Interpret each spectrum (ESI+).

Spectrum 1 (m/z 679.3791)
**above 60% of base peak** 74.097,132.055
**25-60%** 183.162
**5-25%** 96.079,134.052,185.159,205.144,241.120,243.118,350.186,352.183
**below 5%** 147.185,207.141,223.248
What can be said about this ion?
Unassigned. It comes off at 209 s.

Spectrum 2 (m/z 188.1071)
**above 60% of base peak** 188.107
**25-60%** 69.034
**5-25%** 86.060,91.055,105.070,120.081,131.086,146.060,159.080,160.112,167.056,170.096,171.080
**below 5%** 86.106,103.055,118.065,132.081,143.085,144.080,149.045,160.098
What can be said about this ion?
The ion is C12H14NO+. (p = 0.91). It comes off at 209 s.

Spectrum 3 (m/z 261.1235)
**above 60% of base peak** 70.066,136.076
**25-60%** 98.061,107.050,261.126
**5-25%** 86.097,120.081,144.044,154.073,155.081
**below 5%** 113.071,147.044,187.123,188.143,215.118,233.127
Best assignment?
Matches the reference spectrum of cyclo(tyrosyl-prolyl). Formula C14H16N2O3, ion [M+H]+, structure O=C1C(Cc2ccc(O)cc2)N=C(O)C2CCCN12. It comes off at 212 s.

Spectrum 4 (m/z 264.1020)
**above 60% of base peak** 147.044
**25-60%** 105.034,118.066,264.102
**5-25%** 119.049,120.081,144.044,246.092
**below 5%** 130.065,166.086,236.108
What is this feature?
The ion is C17H14NO2+. (p = 1.00). It comes off at 214 s.

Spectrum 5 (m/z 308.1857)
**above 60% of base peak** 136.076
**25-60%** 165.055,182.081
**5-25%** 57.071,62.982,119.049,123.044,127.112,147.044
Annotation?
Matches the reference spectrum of Tyr-C8:0. Formula C17H25NO4, ion [M+H]+, structure CCCCCCCC(=O)NC(Cc1ccc(O)cc1)C(=O)O. A positional isomer or stereoisomer could give the same spectrum. It comes off at 216 s.

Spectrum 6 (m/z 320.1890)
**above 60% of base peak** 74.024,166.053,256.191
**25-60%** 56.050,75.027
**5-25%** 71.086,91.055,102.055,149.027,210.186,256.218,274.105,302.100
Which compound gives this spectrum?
C15H30NO4S+; most likely C15H29NO4S as [M+H]+. No structure assigned. (p = 0.95). It comes off at 217 s.
Ranked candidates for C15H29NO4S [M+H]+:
2-(decanoylamino)-4-methylsulfinylbutanoic acid, CCCCCCCCCC(=O)NC(CCS(C)=O)C(=O)O (in silico): 12%
not listed: 88%

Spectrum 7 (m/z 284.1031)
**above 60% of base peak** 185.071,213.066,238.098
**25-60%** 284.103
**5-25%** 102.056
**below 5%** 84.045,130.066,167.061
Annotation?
C15H14N3O3+; most likely C15H13N3O3 as [M+H]+. No structure assigned. (p = 1.00). It comes off at 218 s.
Ranked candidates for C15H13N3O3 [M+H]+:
2-(9H-pyrido[3,4-b]indole-3-carbonylamino)propanoic acid, CC(NC(=O)c1cc2c(cn1)[nH]c1ccccc12)C(=O)O: 29%
CC(NC(=O)c1nccc2c1[nH]c1ccccc12)C(=O)O (in silico): 15%
not listed: 56%

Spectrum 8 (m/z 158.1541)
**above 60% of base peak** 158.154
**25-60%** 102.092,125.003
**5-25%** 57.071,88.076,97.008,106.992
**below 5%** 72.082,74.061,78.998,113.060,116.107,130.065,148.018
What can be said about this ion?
C9H20NO+; most likely C9H19NO as [M+H]+. No structure assigned. (p = 0.92). It comes off at 219 s.

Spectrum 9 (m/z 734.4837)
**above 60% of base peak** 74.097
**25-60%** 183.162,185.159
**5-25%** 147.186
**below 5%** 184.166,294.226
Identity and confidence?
Unknown. It comes off at 219 s.

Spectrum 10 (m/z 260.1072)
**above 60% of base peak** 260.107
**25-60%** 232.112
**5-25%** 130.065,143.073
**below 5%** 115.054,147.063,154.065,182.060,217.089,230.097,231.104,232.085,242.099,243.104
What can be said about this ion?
C18H14NO+; most likely C18H13NO as [M+H]+. No structure assigned. (p = 0.95). It comes off at 219 s.

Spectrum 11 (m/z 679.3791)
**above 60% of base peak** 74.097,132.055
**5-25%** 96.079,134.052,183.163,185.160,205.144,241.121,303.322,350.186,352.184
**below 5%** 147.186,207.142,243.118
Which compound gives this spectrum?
Not annotated. It comes off at 220 s.

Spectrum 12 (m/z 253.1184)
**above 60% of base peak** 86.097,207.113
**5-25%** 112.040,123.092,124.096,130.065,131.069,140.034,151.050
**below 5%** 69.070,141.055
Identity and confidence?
C12H17N2O4+; most likely C12H16N2O4 as [M+H]+. No structure assigned. Class: Carboxylic acids and derivatives. (p = 0.97). It comes off at 221 s.
Ranked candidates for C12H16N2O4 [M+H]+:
CCC(C)C(NC(=O)c1ncccc1O)C(=O)O: 16%
not listed: 84%

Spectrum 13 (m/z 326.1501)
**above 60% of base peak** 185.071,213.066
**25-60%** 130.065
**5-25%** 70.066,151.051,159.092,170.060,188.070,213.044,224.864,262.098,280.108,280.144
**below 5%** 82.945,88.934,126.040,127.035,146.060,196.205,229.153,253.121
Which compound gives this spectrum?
C18H20N3O3+; most likely C18H19N3O3 as [M+H]+. No structure assigned. (p = 0.95). It comes off at 221 s.

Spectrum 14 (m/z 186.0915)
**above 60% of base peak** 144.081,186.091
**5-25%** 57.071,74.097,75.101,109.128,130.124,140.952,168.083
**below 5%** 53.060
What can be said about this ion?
The ion is C12H12NO+. (p = 0.92). It comes off at 221 s.

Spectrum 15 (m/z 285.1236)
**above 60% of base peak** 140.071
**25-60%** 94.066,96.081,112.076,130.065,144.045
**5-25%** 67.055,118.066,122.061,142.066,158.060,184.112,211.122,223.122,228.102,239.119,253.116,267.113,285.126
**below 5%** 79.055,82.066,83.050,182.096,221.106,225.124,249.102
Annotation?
C16H17N2O3+; most likely C16H16N2O3 as [M+H]+. No structure assigned. (p = 0.88). It comes off at 222 s.

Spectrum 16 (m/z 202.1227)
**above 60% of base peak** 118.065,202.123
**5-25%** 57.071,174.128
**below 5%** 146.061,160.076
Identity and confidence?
C13H16NO+; most likely C13H15NO as [M+H]+. No structure assigned. (p = 0.76). It comes off at 222 s.
Ranked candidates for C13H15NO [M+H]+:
1-(1H-indol-3-yl)-2-methylbutan-1-one, CCC(C)C(=O)c1c[nH]c2ccccc12: 10%
not listed: 90%

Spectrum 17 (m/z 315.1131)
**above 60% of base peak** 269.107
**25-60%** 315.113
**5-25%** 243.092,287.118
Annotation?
C20H15N2O2+; most likely C20H14N2O2 as [M+H]+. No structure assigned. (p = 0.90). It comes off at 223 s.
Ranked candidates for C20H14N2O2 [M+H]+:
O=C(O)c1cc2c([nH]c3ccccc32)c(C=Cc2ccccc2)n1: 49%
C=C(c1ccccc1)c1nc(C(=O)O)cc2c1[nH]c1ccccc12: 7%
not listed: 44%

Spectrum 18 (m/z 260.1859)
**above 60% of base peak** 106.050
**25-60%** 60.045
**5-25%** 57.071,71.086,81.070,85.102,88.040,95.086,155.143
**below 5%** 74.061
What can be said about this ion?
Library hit: Ser-C10:0; C13H25NO4; [M+H]+; CCCCCCCCCC(=O)NC(CO)C(=O)O. It comes off at 224 s.

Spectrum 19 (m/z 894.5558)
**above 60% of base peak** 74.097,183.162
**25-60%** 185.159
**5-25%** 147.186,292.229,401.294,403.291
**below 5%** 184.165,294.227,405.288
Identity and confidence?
Unknown. It comes off at 225 s.

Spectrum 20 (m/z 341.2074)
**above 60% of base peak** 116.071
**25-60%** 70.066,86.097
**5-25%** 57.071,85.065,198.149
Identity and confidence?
C17H29N2O5+; most likely C17H28N2O5 as [M+H]+. No structure assigned. Class: Carboxylic acids and derivatives. (p = 0.99). It comes off at 227 s.
Ranked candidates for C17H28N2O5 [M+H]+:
CCC(C)C(=O)C(=O)NC(C(=O)N1CCCC1C(=O)O)C(C)CC (in silico): 8%
CCC(C)C(NC(=O)C(=O)CC(C)C)C(=O)N1CCCC1C(=O)O (in silico): 3%
not listed: 89%

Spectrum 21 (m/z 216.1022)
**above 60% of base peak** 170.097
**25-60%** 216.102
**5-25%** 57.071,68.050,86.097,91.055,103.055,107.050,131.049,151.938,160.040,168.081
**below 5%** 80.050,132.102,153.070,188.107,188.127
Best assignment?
3-phenyl-2-pyrrolylpropanoic acid, C13H13NO2, [M+H]+, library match (level 2). SMILES O=C(O)C(Cc1ccccc1)n1cccc1. It comes off at 227 s.

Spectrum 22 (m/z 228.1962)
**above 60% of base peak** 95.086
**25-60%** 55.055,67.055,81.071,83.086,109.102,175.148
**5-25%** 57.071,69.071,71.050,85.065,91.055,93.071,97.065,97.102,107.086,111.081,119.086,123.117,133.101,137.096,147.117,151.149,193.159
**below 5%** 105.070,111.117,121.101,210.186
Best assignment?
The ion is C13H26NO2+. Class: Fatty Acyls. (p = 1.00). It comes off at 228 s.

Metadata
Sample origin: Bacillus subtilis
Sample metadata: treatment: asulam
Data set: ChemProp2-Xenobiotic Metabolism
Tags: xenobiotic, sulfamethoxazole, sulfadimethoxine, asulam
